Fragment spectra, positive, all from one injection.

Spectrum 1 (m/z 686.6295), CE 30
173.081 46 C8H13O4+
113.059 100 C6H9O2+
111.117 5 C8H15+
97.101 7 C7H13+
95.049 11 C6H7O+
85.065 14 C5H9O+
83.049 17 C5H7O+
Identity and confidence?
Tentative composition C41H84NO6+. This ion alone may not settle the call. Confidence 0.81. tR 16.1 min.

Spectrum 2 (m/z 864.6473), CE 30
184.073 100 C5H15NO4P+
What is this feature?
C50H91NO8P+; most likely C50H90NO8P as [M+H]+. No structure assigned. Confidence 0.90. tR 16.1 min.

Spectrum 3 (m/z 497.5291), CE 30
111.117 90 C8H15+
97.101 100 C7H13+
96.129 37
83.085 91 C6H11+
71.086 55 C5H11+
69.070 48 C5H9+
57.070 53 C4H9+
53.020 40
Identity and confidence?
Tentative composition C33H69O2+. Confidence 0.64. tR 16.1 min.
Possible structures for C33H68O2 [M+H]+ (probability): tritriacontane-1,33-diol, OCCCCCCCCCCCCCCCCCCCCCCCCCCCCCCCCCO, p=0.09; CCCCCCCCCCCCCCCC(O)CCCCCCCCCCCCCCCCCO (in silico), p=0.05; not listed, p=0.86

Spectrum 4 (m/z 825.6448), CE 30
825.646 17 C45H91N2NaO7P+ precursor
767.575 8
766.570 71 C42H82NNaO7P+ (loss of C3H9N)
643.583 10
642.579 100
184.074 6 C12H10NO+
146.982 12 C2H5NaO4P+
Best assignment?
[M+Na]+ of SM 40:1;O3, C45H91N2O7P. Confidence 0.97. tR 16.1 min.

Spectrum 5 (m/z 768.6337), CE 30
606.582 5 C39H76NO3+ (loss of C6H10O5)
590.587 8 C39H76NO2+ (loss of C6H10O6)
588.571 21 C39H74NO2+ (loss of C6H12O6)
576.571 5 C38H74NO2+ (loss of C7H12O6)
268.263 8 C17H34NO+
250.253 100 C17H32N+
238.253 17 C16H32N+
Annotation?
C45H86NO8+; most likely C45H85NO8 as [M+H]+. No structure assigned. Confidence 0.99. tR 16.2 min.

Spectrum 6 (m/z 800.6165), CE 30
632.569 8
631.565 100 C41H75O4+ (loss of C4H12NO4P)
184.073 68 C5H15NO4P+
170.057 23 C4H13NO4P+
135.117 5 C10H15+
123.117 4 C9H15+
109.101 8 C8H13+
95.085 9 C7H11+
Best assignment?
Ion formula C45H87NO8P+; adduct and structure open. Confidence 0.99. tR 16.2 min.

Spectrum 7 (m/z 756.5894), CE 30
616.575 9
615.570 100 C41H75O3+ (loss of C2H8NO4P)
332.295 10 C22H38NO+
113.132 4 C8H17+
99.117 7 C7H15+
95.085 4 C7H11+
85.101 50 C6H13+
Which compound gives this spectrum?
Ion formula C43H83NO7P+; adduct and structure open. Confidence 0.99. tR 16.2 min.

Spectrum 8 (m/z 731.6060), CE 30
670.552 5 C39H77NO5P+ (loss of C2H7NO)
591.595 8
590.586 84 C39H76NO2+ (loss of C2H8NO4P)
573.578 10
572.576 100 C39H74NO+ (loss of C2H10NO5P)
364.357 22 C24H46NO+
250.253 57 C17H32N+
121.101 5 C9H13+
95.085 4 C7H11+
Annotation?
Ion formula C41H84N2O6P+; adduct and structure open. Likely class: Organic phosphoric acids and derivatives. Confidence 1.00. tR 16.2 min.

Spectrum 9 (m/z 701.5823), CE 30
640.762 52
372.268 49 C27H34N+
219.790 42
133.086 63
89.060 100
What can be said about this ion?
Ion formula C43H77N2O5+; adduct and structure open. This ion alone may not settle the call. Confidence 0.93. tR 16.2 min.

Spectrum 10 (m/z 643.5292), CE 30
643.529 47 C41H71O5+ precursor
359.258 17 C23H35O3+
341.305 97 C21H41O3+
285.221 100 C20H29O+
267.211 63 C20H27+
257.227 11 C19H29+
243.209 11
225.164 6 C17H21+
211.148 9 C16H19+
201.164 38 C15H21+
199.148 8 C15H19+
187.148 23 C14H19+
185.132 10 C14H17+
183.117 6 C14H15+
175.148 11 C13H19+
173.132 17 C13H17+
171.116 9 C13H15+
161.132 9 C12H17+
159.117 9 C12H15+
149.133 6 C11H17+
147.117 8 C11H15+
145.101 12 C11H13+
135.117 13 C10H15+
133.101 9 C10H13+
131.085 11 C10H11+
123.117 7 C9H15+
121.101 8 C9H13+
119.086 7 C9H11+
117.070 6 C9H9+
109.101 13 C8H13+
97.101 8 C7H13+
95.085 15 C7H11+
93.070 6 C7H9+
85.101 9
81.070 9
71.085 6 C5H11+
Best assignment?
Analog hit: DG 40:6 | [M+H]+ | delta -26.0157 | -C2H2. Ion C41H71O5+, neutral C41H70O5. Likely change: C2H2 fewer. tR 16.2 min.

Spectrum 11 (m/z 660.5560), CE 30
625.519 7 C41H69O4+ (loss of H2O + NH3)
359.258 13 C23H35O3+
341.305 100 C21H41O3+
285.221 12 C20H29O+
267.210 14 C20H27+
201.164 17 C15H21+
197.133 5 C15H17+
187.148 7 C14H19+
185.132 6 C14H17+
175.148 4 C13H19+
173.132 6 C13H17+
171.117 5 C13H15+
161.132 5 C12H17+
159.117 7 C12H15+
147.117 4 C11H15+
145.101 9 C11H13+
135.117 5 C10H15+
133.101 7 C10H13+
131.085 11 C10H11+
123.116 5 C9H15+
121.101 7 C9H13+
119.085 6 C9H11+
117.070 6 C9H9+
109.101 9 C8H13+
107.085 6 C8H11+
105.070 6 C8H9+
97.101 5 C7H13+
95.085 12 C7H11+
93.070 5 C7H9+
91.054 5 C7H7+
85.101 6 C6H13+
81.070 9 C6H9+
79.054 5 C6H7+
71.085 6 C5H11+
What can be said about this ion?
[M+NH4]+ of DG 18:0_20:5, C41H70O5 (rule-based lipid annotation). tR 16.3 min.

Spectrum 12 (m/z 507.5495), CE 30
254.219 12
238.733 11
125.132 16 C9H17+
120.092 14
111.126 12
111.116 56 C8H15+
99.117 12 C7H15+
97.101 100 C7H13+
88.112 15
85.101 50 C6H13+
83.085 60 C6H11+
73.058 13
71.085 65 C5H11+
69.070 47 C5H9+
59.060 24
57.070 53 C4H9+
55.054 15 C4H7+
Identity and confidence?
Tentative composition C35H71O+. Confidence 0.64. tR 16.3 min.
Possible structures for C35H70O [M+H]+ (probability): 6-pentatriacontanone, CCCCCCCCCCCCCCCCCCCCCCCCCCCCCC(=O)CCCCC, p=0.05; 18-pentatriacontanone, CCCCCCCCCCCCCCCCCC(=O)CCCCCCCCCCCCCCCCC, p=0.04; pentatriacontan-16-one, CCCCCCCCCCCCCCCCCCCC(=O)CCCCCCCCCCCCCCC, p=0.04; pentatriacontan-8-one, CCCCCCCCCCCCCCCCCCCCCCCCCCCC(=O)CCCCCCC, p=0.04; not listed, p=0.83

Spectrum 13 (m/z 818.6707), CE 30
656.623 9
639.611 5
638.608 100 C40H80NO4+ (loss of C6H12O6)
638.474 4
620.594 22
602.592 7
370.369 5
286.273 24 C17H36NO2+
268.263 59 C17H34NO+
251.238 9
250.252 19 C17H32N+
184.073 5
What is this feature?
[M+H]+ of HexCer 40:0;O4, C46H91NO10. Confidence 0.99. tR 16.3 min.

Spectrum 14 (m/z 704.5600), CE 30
563.551 5
406.309 18
392.293 16
378.277 7 C19H41NO4P+
327.289 60 C20H39O3+
313.273 82 C19H37O3+
308.334 6
300.261 5
299.258 100 C18H35O3+
280.299 4 C19H38N+
257.249 4
243.233 4
123.117 8 C9H15+
121.100 7 C9H13+
111.117 8 C8H15+
109.101 13 C8H13+
97.101 7 C7H13+
97.065 6 C6H9O+
95.086 14 C7H11+
85.101 7 C6H13+
83.085 10 C6H11+
81.070 10 C6H9+
What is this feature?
Ion formula C39H79NO7P+; adduct and structure open. Likely class: Glycerophospholipids. Confidence 0.96. tR 16.3 min.

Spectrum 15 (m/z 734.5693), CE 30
594.552 12
593.550 100 C38H73O4+ (loss of C2H8NO4P)
123.116 6 C9H15+
109.101 8 C8H13+
97.101 6 C7H13+
95.085 9 C7H11+
85.101 6 C6H13+
83.085 5 C6H11+
81.070 5 C6H9+
Which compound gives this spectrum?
PE 35:0, C40H80NO8P, [M+H]+; phosphatidylethanolamine by its class-specific fragments. tR 16.3 min.

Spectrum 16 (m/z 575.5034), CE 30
575.505 100 C37H67O4+ precursor
498.518 9
251.237 13 C17H31O+
234.835 10
233.227 12
152.853 8
149.133 16 C11H17+
135.117 23 C10H15+
121.101 18 C9H13+
109.101 22 C8H13+
97.101 24 C7H13+
95.085 43 C7H11+
93.070 13 C7H9+
83.085 20 C6H11+
81.070 30 C6H9+
80.928 8
78.891 8
69.070 28 C5H9+
67.054 12 C5H7+
Best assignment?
Ion formula C37H67O4+; adduct and structure open. Confidence 0.99. tR 16.3 min.

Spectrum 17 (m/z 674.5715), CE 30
639.536 15
617.079 5
361.273 74 C23H37O3+
354.310 5
353.305 100 C22H41O3+
287.237 29 C20H31O+
279.268 7 C19H35O+
269.227 8 C20H29+
189.164 5 C14H21+
187.148 7 C14H19+
175.148 8 C13H19+
173.132 9 C13H17+
163.148 5 C12H19+
161.133 13 C12H17+
159.117 6 C12H15+
149.133 9 C11H17+
147.117 10 C11H15+
135.117 12 C10H15+
133.101 11 C10H13+
131.086 5 C10H11+
123.116 5 C9H15+
121.101 18 C9H13+
119.085 6 C9H11+
109.101 20 C8H13+
107.085 10 C8H11+
105.070 6 C8H9+
97.101 10 C7H13+
95.085 22 C7H11+
93.070 11 C7H9+
83.085 14 C6H11+
81.070 15 C6H9+
Best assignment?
diacylglycerol; DG 19:1_20:4; C42H72O5; [M+NH4]+. tR 16.4 min.

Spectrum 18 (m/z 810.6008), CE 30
670.582 11
669.582 100 C44H77O4+ (loss of C2H8NO4P)
330.281 4
184.074 5 C5H15NO4P+
161.133 4 C12H17+
119.086 6 C9H11+
109.101 4 C8H13+
95.086 9 C7H11+
85.101 4 C6H13+
Identity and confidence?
Ion formula C46H85NO8P+; adduct and structure open. Likely class: Glycerophospholipids. Confidence 1.00. tR 16.4 min.

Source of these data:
Organism or sample type: Caenorhabditis elegans
Acquired on: Thermo Orbitrap ID-X Tribrid
Time: day 1 adult
Medium: NGM plates with OP50, 51 mM NaCl
Material: whole worms (day 1 adults)
Method: positive mode lipidomics, C18
Genotype: wild type
This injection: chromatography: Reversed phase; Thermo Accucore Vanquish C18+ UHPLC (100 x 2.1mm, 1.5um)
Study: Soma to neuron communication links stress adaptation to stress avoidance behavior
